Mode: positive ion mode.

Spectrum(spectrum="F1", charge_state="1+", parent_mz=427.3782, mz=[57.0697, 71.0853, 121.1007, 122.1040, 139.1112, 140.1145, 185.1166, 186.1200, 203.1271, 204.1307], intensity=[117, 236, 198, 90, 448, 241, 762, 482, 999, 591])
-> C26H51O4+; most likely C26H50O4 as [M+H]+. No structure assigned. RT 2464 s.
Structure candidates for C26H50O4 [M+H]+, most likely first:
bis (2ethylhexyl) sebacate, CCCCC(CC)COC(=O)CCCCCCCCC(=O)OCC(CC)CCCC 10%
Dioctyl sebacate, CCCCCCCCOC(=O)CCCCCCCCC(=O)OCCCCCCCC 10%
bis(6-methylheptyl) decanedioate, CC(C)CCCCCOC(=O)CCCCCCCCC(=O)OCCCCCC(C)C 3%
other 77%
Peaks:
57.0697: C4H9+
71.0853: C5H11+
121.1007: C9H13+
139.1112: C9H15O+
185.1166: C10H17O3+
203.1271: C10H19O4+

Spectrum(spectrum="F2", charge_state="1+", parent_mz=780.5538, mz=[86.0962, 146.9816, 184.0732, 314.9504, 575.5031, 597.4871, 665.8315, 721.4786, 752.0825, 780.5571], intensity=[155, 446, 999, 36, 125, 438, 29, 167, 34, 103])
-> Composition C42H80NNaO8P+; not identified further. RT 2462 s.
Peaks:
86.0962: C5H12N+
146.9816: C2H5NaO4P+
575.5031: C37H67O4+
597.4871: C39H65O4+
721.4786: C39H71NaO8P+ (C3H9N lost)
780.5571: C42H80NNaO8P+ (precursor)

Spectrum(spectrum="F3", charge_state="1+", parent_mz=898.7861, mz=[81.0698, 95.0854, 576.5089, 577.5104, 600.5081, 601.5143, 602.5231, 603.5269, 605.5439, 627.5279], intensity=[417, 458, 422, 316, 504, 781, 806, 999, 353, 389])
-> [M+NH4]+ of TG 54:5, C57H100O6 (rule-based lipid annotation). Only the total of carbons and double bonds is known. RT 2469 s.
Peaks:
81.0698: C6H9+
95.0854: C7H11+
576.5089: C37H68O4+•
600.5081: C39H68O4+•
602.5231: C39H70O4+•

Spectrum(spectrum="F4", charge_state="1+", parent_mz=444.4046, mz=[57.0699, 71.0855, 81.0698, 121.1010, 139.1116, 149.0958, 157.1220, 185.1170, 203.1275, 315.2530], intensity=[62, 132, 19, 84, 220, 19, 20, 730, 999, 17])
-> Composition C26H54NO4+; not identified further. Likely class: Fatty Acyls. RT 2469 s.
Peaks:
57.0699: C4H9+
71.0855: C5H11+
121.1010: C9H13+
139.1116: C9H15O+
185.1170: C10H17O3+
203.1275: C10H19O4+

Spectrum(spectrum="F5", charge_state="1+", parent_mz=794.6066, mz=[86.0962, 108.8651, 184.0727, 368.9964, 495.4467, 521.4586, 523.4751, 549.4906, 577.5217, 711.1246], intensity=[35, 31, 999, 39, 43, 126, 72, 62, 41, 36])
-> [M+H]+ of PC O-38:5, C46H84NO7P (rule-based lipid annotation). RT 2464 s.
Peaks:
184.0727: C5H15NO4P+
521.4586: C36H59NO+•

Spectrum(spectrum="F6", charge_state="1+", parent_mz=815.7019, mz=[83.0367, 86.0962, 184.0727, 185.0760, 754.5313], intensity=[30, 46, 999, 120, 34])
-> Fragments are those of a sphingomyelin. Mass fits SM 42:1;O2, C47H95N2O6P, as [M+H]+. RT 2465 s.
Peaks:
86.0962: C5H12N+
184.0727: C5H15NO4P+

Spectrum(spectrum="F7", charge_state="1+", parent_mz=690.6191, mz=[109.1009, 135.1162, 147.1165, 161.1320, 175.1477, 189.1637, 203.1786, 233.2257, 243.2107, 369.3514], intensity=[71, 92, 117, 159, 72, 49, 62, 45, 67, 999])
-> Fragments are those of a cholesteryl ester. Mass fits CE 20:4, C47H76O2, as [M+NH4]+. RT 2462 s.
Peaks:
109.1009: C8H13+
135.1162: C10H15+
147.1165: C11H15+
161.1320: C12H17+
175.1477: C13H19+
189.1637: C14H21+
203.1786: C15H23+
233.2257: C17H29+
243.2107: C18H27+
369.3514: C27H45+

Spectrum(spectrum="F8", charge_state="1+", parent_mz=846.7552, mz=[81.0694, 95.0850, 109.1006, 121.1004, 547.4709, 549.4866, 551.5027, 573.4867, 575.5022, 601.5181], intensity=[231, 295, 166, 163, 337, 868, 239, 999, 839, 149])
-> [M+NH4]+ of TG 50:3, C53H96O6 (rule-based lipid annotation). Only the total of carbons and double bonds is known. RT 2463 s.
Peaks:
81.0694: C6H9+
95.0850: C7H11+
109.1006: C8H13+
121.1004: C9H13+
547.4709: C35H63O4+
549.4866: C35H65O4+
551.5027: C35H67O4+
573.4867: C37H65O4+
575.5022: C37H67O4+
601.5181: C39H69O4+

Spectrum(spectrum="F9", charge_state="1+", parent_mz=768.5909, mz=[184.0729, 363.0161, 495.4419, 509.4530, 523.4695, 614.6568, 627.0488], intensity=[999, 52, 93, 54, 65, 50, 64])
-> [M+H]+ of PC O-36:4, C44H82NO7P (rule-based lipid annotation). Sum composition; the individual chains are not resolved. RT 2466 s.
Peaks:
184.0729: C5H15NO4P+
509.4530: C32H61O4+
523.4695: C33H63O4+

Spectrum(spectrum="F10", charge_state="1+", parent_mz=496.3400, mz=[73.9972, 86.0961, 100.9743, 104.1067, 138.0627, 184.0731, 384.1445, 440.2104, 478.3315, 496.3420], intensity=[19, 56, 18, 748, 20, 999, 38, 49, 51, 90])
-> LPC 16:0, C24H50NO7P, [M+H]+; lysophosphatidylcholine by its class-specific fragments. RT 2461 s.
Peaks:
86.0961: C5H12N+
104.1067: C5H14NO+
184.0731: C5H15NO4P+
496.3420: C24H51NO7P+ (precursor)

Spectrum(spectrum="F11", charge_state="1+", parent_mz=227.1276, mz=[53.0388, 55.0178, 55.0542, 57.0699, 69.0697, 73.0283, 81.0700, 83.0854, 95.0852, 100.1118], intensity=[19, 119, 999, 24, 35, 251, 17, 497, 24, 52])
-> C12H19O4+; most likely C12H18O4 as [M+H]+. No structure assigned. RT 2462 s.
Structure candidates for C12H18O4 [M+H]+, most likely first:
1,6-Bis(acryloyloxy)hexane, C=CC(=O)OCCCCCCOC(=O)C=C 49%
(3-methyl-5-prop-2-enoyloxypentyl) prop-2-enoate, C=CC(=O)OCCC(C)CCOC(=O)C=C 7%
2-prop-2-enoyloxyhexyl prop-2-enoate, C=CC(=O)OCC(CCCC)OC(=O)C=C 4%
5-prop-2-enoyloxyhexyl prop-2-enoate, C=CC(=O)OCCCCC(C)OC(=O)C=C 4%
other 36%
Peaks:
55.0178: C3H3O+
55.0542: C4H7+
73.0283: C3H5O2+
83.0854: C6H11+

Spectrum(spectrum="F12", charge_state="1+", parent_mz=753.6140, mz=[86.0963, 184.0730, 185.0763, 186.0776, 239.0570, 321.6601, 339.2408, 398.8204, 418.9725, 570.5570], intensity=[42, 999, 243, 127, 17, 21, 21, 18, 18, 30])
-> Not annotated. RT 2463 s.

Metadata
Organism or sample type: Homo sapiens
Instrument: Orbitrap Eclipse
Preparation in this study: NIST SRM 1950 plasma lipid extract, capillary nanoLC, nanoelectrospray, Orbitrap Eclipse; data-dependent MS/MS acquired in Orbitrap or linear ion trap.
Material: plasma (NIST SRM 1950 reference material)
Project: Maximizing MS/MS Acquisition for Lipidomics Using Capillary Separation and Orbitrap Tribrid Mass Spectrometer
Tags: lipidomics, nanoLC, tribrid instrument
MassIVE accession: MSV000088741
